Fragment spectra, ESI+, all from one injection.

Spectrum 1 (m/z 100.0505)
mass=51.007, height=657
mass=55.028, height=9999 C2H3N2+ loss of CH3NO
mass=55.937, height=561
mass=56.987, height=1366
mass=57.034, height=1034
mass=58.031, height=1084
mass=71.927, height=831
Call: C3H6N3O+; most likely C3H5N3O as [M+H]+. No structure assigned. Retention time: 0.6 min.
Ranked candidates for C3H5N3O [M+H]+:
- 5-amino-1H-imidazol-4-ol, Nc1[nH]cnc1O, p=23%
- 2-amino-1,4-dihydroimidazol-5-one, NC1=NC(=O)CN1, p=10%
- none of these, p=67%

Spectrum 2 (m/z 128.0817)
mass=55.029, height=9999 C2H3N2+ loss of C3H7NO
mass=55.935, height=2269
mass=56.028, height=1229
mass=57.019, height=2273
mass=58.028, height=9149 C2H4NO+ loss of C3H6N2
mass=84.056, height=666 C3H6N3+ loss of C2H4O
Call: C5H10N3O+; most likely C5H9N3O as [M+H]+. No structure assigned. Retention time: 0.7 min.

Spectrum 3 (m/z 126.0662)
mass=53.938, height=3376
mass=54.032, height=5400 C3H4N+ loss of C2H4N2O
mass=56.048, height=1836 C3H6N+ loss of C2H2N2O
mass=57.045, height=6186 C2H5N2+ loss of C3H3NO
mass=57.933, height=1224
mass=66.034, height=6410 C4H4N+ loss of CH4N2O
mass=67.042, height=688
mass=68.048, height=2082 C4H6N+ loss of CH2N2O
mass=69.045, height=1433 C3H5N2+ loss of C2H3NO
mass=69.056, height=1822
mass=70.031, height=1171
mass=78.037, height=678
mass=79.027, height=2702
mass=81.044, height=5258 C4H5N2+ loss of CH3NO
mass=83.045, height=2198
mass=84.056, height=9999 C3H6N3+ loss of C2H2O
mass=96.058, height=7880
mass=98.099, height=2226
mass=108.055, height=1529 C5H6N3+ loss of H2O
Call: C5H8N3O+; most likely C5H7N3O as [M+H]+. No structure assigned. Retention time: 1.0 min.
Ranked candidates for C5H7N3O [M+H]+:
- 5-methylcytosine, Cc1cnc(=O)[nH]c1N, p=13%
- 2-(2H-1,2,4-triazin-1-yl)acetaldehyde, O=CCN1C=CN=CN1, p=3%
- none of these, p=84%

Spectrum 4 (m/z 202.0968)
mass=52.020, height=488
mass=55.029, height=3715 C2H3N2+ loss of C9H9NO
mass=58.066, height=447 C3H8N+ loss of C8H4N2O
mass=58.995, height=420
mass=63.023, height=1110 C5H3+ loss of C6H9N3O
mass=65.037, height=1677
mass=77.038, height=4946 C6H5+ loss of C5H7N3O
mass=78.043, height=502
mass=79.052, height=729
mass=80.032, height=334
mass=82.043, height=1099
mass=83.047, height=2627
mass=84.056, height=377
mass=88.027, height=405
mass=89.039, height=1532 C7H5+ loss of C4H7N3O
mass=91.054, height=3044 C7H7+ loss of C4H5N3O
mass=92.059, height=694
mass=96.033, height=653
mass=96.056, height=515 C4H6N3+ loss of C7H6O
mass=103.054, height=484 C8H7+ loss of C3H5N3O
mass=105.035, height=1881
mass=106.036, height=1123
mass=110.034, height=920 C4H4N3O+ loss of C7H8
mass=111.892, height=464
mass=115.054, height=9999 C9H7+ loss of C2H5N3O
mass=116.058, height=4025
mass=117.061, height=470
mass=127.032, height=493
mass=130.063, height=945
mass=133.055, height=358
mass=143.067, height=375
mass=148.072, height=710
mass=149.084, height=401
mass=158.079, height=680
mass=160.060, height=432
mass=185.092, height=591
Call: Ion formula C11H12N3O+; adduct and structure open. Retention time: 1.2 min.

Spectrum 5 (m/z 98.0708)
mass=53.939, height=961
mass=55.030, height=9999 C2H3N2+ loss of C2H5N
mass=55.935, height=9047
mass=56.051, height=1327 C3H6N+ loss of CH2N2
mass=62.963, height=660
mass=70.049, height=365
mass=70.940, height=319
mass=71.930, height=1006
mass=72.939, height=751
Call: C4H8N3+; most likely C4H7N3 as [M+H]+. No structure assigned. Retention time: 1.3 min.

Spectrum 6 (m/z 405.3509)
mass=55.055, height=6098 C4H7+
mass=57.069, height=5727 C4H9+
mass=67.053, height=2491 C5H7+
mass=69.069, height=9999 C5H9+
mass=70.072, height=1937
mass=71.085, height=2320 C5H11+
mass=81.069, height=9740 C6H9+
mass=82.071, height=2109
mass=83.084, height=2325 C6H11+
mass=91.053, height=2339 C7H7+
mass=93.068, height=2241
mass=95.085, height=2881 C7H11+
mass=97.100, height=2627 C7H13+
mass=105.067, height=2342
mass=106.074, height=1966
mass=107.085, height=3618 C8H11+
mass=109.100, height=2739 C8H13+
mass=111.115, height=1577 C8H15+
mass=123.115, height=1542 C9H15+
mass=133.101, height=1606 C10H13+
mass=143.084, height=2435
mass=145.101, height=2590 C11H13+
mass=147.116, height=2307 C11H15+
mass=155.087, height=1615
mass=157.098, height=3137
mass=171.116, height=1888 C13H15+
mass=183.114, height=2336
mass=185.132, height=2275 C14H17+
mass=195.112, height=1876
mass=197.130, height=1450
mass=199.146, height=1404 C15H19+
mass=211.145, height=3291
mass=213.159, height=1499
mass=237.162, height=3037 C18H21+ loss of C12H24
mass=250.170, height=1363
mass=252.185, height=4360
Call: Ion formula C30H45+; adduct and structure open. Retention time: 2.2 min.

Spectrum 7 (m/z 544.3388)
mass=60.080, height=1190 C3H10N+
mass=71.085, height=342
mass=75.043, height=388
mass=86.097, height=2981 C5H12N+
mass=104.107, height=7919 C5H14NO+
mass=124.999, height=878 C2H6O4P+
mass=166.063, height=389
mass=184.074, height=9999
mass=185.074, height=707
Call: Lipid: LPC 20:4 (C28H50NO7P, [M+H]+). Retention time: 2.6 min.

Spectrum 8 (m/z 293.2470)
mass=55.016, height=2182 C3H3O+
mass=55.054, height=2026 C4H7+
mass=57.032, height=564 C3H5O+
mass=57.070, height=9999 C4H9+
mass=58.073, height=350
mass=67.053, height=1341 C5H7+
mass=69.070, height=2206 C5H9+
mass=71.047, height=309
mass=77.038, height=765 C6H5+
mass=79.054, height=895 C6H7+
mass=81.069, height=1670 C6H9+
mass=83.049, height=565 C5H7O+
mass=83.084, height=570
mass=85.064, height=444 C5H9O+
mass=91.054, height=906 C7H7+
mass=92.062, height=389
mass=93.070, height=1883 C7H9+
mass=95.085, height=1278 C7H11+ loss of C12H22O2
mass=97.064, height=404 C6H9O+ loss of C13H24O
mass=105.066, height=862
mass=107.084, height=440 C8H11+ loss of C11H22O2
mass=129.067, height=467
mass=131.083, height=410
mass=159.071, height=377
Call: Ion formula C19H33O2+; adduct and structure open. Retention time: 2.6 min.

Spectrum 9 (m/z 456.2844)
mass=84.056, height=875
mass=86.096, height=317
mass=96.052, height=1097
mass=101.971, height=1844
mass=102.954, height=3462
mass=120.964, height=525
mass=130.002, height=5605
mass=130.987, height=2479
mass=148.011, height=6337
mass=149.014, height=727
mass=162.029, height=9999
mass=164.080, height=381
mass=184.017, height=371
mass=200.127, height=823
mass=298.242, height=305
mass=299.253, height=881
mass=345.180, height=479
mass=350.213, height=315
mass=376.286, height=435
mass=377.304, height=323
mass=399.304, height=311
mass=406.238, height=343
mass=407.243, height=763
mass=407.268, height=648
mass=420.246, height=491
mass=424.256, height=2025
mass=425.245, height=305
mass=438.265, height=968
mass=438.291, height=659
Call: Unassigned. Retention time: 3.1 min.

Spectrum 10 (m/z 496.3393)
mass=60.081, height=965 C3H10N+
mass=86.097, height=2524 C5H12N+
mass=104.107, height=7524 C5H14NO+
mass=125.000, height=1957 C2H6O4P+
mass=166.061, height=679
mass=184.074, height=9999
mass=185.077, height=859
Call: LPC 16:0, C24H50NO7P, [M+H]+; lysophosphatidylcholine by its class-specific fragments. Retention time: 3.1 min.

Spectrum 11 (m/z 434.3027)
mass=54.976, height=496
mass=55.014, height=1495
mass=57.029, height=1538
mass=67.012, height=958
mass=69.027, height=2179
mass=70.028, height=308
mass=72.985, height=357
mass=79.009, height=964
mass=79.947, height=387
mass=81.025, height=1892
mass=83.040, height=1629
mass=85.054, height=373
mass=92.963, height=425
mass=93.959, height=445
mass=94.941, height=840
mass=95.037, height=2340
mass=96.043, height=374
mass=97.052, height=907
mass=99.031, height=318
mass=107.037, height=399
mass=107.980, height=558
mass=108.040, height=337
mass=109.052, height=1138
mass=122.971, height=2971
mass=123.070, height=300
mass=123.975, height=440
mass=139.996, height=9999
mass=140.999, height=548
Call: Unassigned. Retention time: 3.3 min.

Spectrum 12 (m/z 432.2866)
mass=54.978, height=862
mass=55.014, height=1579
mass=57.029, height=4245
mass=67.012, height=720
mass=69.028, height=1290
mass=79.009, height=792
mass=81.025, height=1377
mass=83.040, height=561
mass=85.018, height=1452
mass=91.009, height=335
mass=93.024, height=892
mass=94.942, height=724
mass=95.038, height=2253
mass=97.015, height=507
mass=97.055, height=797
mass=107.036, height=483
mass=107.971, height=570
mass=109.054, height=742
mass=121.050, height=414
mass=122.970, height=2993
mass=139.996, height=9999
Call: Not annotated. Retention time: 3.3 min.

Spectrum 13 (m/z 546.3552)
mass=60.080, height=774 C3H10N+
mass=81.067, height=475
mass=86.096, height=1804 C5H12N+
mass=87.099, height=304
mass=104.106, height=6850 C5H14NO+
mass=105.109, height=384
mass=107.081, height=304
mass=124.998, height=1182 C2H6O4P+
mass=166.060, height=594
mass=184.073, height=9999 C5H15NO4P+
mass=185.075, height=492
Call: LPC 20:3, C28H52NO7P, [M+H]+; lysophosphatidylcholine by its class-specific fragments. Retention time: 3.3 min.

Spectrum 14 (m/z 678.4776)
mass=57.071, height=1159 C4H9+
mass=71.086, height=2607 C5H11+
mass=77.037, height=388
mass=85.102, height=2907 C6H13+
mass=87.044, height=1133 C4H7O2+
mass=89.060, height=9999 C4H9O2+
mass=90.063, height=759
mass=121.065, height=1449 C8H9O+
mass=133.067, height=329
mass=133.088, height=2325
mass=134.086, height=420
mass=147.081, height=815 C10H11O+
mass=149.096, height=320
mass=165.092, height=445
mass=177.113, height=920 C8H17O4+
mass=209.116, height=742 C12H17O3+
mass=247.204, height=1986 C17H27O+
mass=248.206, height=367
mass=291.229, height=1095 C19H31O2+
Call: Ion formula C35H68NO11+; adduct and structure open. Class: Phenol ethers. Retention time: 3.5 min.

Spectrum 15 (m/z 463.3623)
mass=53.038, height=318
mass=55.053, height=630
mass=57.033, height=5429 C3H5O+
mass=57.070, height=9999 C4H9+
mass=58.037, height=471
mass=58.072, height=414
mass=59.049, height=782 C3H7O+
mass=69.033, height=4409 C4H5O+
mass=69.067, height=499
mass=71.085, height=5839 C5H11+
mass=72.088, height=522
mass=73.027, height=2038 C3H5O2+
mass=74.030, height=489
mass=75.044, height=3403 C3H7O2+
mass=85.100, height=1681 C6H13+
mass=87.042, height=731
mass=89.022, height=1227 C3H5O3+
mass=95.088, height=309
mass=97.028, height=5952 C5H5O2+
mass=98.028, height=355
mass=98.975, height=510
mass=103.038, height=361
mass=115.039, height=399
mass=153.054, height=790 C8H9O3+
mass=367.354, height=358
Call: C25H51O7+; most likely C25H50O7 as [M+H]+. No structure assigned. Retention time: 3.5 min.
Ranked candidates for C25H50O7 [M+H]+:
- sacrotride A, CCCCCCC(C)CCCCCCCCCOCC(O)COC1C(O)C(O)C(O)C1O, p=20%
- CC(C)CCCCCCCCCCCCCCOCC(O)COC1C(O)C(O)C(O)C1O, p=9%
- CCCCCCCCCCCCCCCCCOCC(O)COC1C(O)C(O)C(O)C1O (in silico), p=3%
- none of these, p=68%

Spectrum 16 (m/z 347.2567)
mass=55.019, height=6054 C3H3O+
mass=55.056, height=4389
mass=57.070, height=3244 C4H9+
mass=67.054, height=4970 C5H7+
mass=69.069, height=1293 C5H9+
mass=71.050, height=677 C4H7O+
mass=77.040, height=881
mass=79.054, height=1600 C6H7+
mass=80.057, height=627
mass=81.071, height=3762 C6H9+
mass=93.069, height=1377 C7H9+
mass=95.049, height=2484 C6H7O+
mass=95.084, height=2306
mass=105.069, height=1327 C8H9+
mass=107.048, height=773 C7H7O+
mass=107.086, height=2981 C8H11+
mass=108.089, height=723
mass=109.100, height=1232 C8H13+
mass=110.101, height=662
mass=111.051, height=1069
mass=117.066, height=641
mass=119.088, height=2842
mass=123.045, height=9999 C7H7O2+
mass=123.081, height=642 C8H11O+
mass=123.116, height=1394 C9H15+
mass=124.048, height=1045
mass=128.061, height=785
mass=132.086, height=1183
mass=133.102, height=1586 C10H13+
mass=135.124, height=743
mass=137.063, height=2248
mass=142.075, height=1113
mass=146.072, height=659
mass=147.081, height=1950 C10H11O+
mass=147.115, height=1752
mass=215.138, height=743
Call: Ion formula C22H35O3+; adduct and structure open. Retention time: 3.5 min.

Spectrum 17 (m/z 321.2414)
mass=55.054, height=1095 C4H7+
mass=59.051, height=386
mass=67.055, height=1527 C5H7+
mass=69.034, height=424 C4H5O+
mass=69.069, height=9999 C5H9+
mass=71.049, height=1705 C4H7O+
mass=73.064, height=764 C4H9O+
mass=79.055, height=489 C6H7+
mass=81.069, height=3606 C6H9+
mass=83.048, height=553 C5H7O+
mass=83.086, height=679 C6H11+
mass=91.053, height=879 C7H7+
mass=93.069, height=3545 C7H9+
mass=95.085, height=3149 C7H11+
mass=97.063, height=756 C6H9O+
mass=105.068, height=1362
mass=107.084, height=1313 C8H11+
mass=109.062, height=437
mass=109.101, height=1942 C8H13+
mass=117.072, height=361
mass=119.085, height=1019 C9H11+
mass=120.095, height=382
mass=121.102, height=799 C9H13+
mass=123.116, height=555 C9H15+ loss of C11H18O3
mass=125.095, height=564 C8H13O+ loss of C12H20O2
mass=133.109, height=391
mass=135.119, height=377
mass=145.106, height=908
mass=146.102, height=711
mass=147.117, height=631 C11H15+ loss of C9H18O3
mass=149.129, height=379
mass=155.087, height=381
mass=161.131, height=835 C12H17+ loss of C8H16O3
mass=165.124, height=437
mass=173.129, height=411
mass=233.150, height=335
Call: Ion formula C20H33O3+; adduct and structure open. Retention time: 3.6 min.

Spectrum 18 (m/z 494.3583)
mass=55.054, height=493 C4H7+
mass=60.081, height=936 C3H10N+
mass=86.096, height=2846 C5H12N+
mass=104.107, height=9999 C5H14NO+
mass=105.111, height=1011
mass=125.000, height=2085 C2H6O4P+
mass=166.063, height=671 C5H13NO3P+
mass=184.073, height=3166 C5H15NO4P+
Call: [M+H]+ of LPC O-17:1, C25H52NO6P. Retention time: 3.7 min.

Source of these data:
Organism listed for the study: Marine sponges, algae and tunicates
Preparation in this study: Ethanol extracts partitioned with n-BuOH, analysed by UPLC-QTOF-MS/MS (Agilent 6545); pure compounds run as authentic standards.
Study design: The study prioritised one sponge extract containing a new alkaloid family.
Method: UPLC-QTOF MS/MS, Agilent 6545
Material: marine sponge n-BuOH extract
Extract: n-BuOH partition of EtOH extract
Study: Marine Specimens Lab
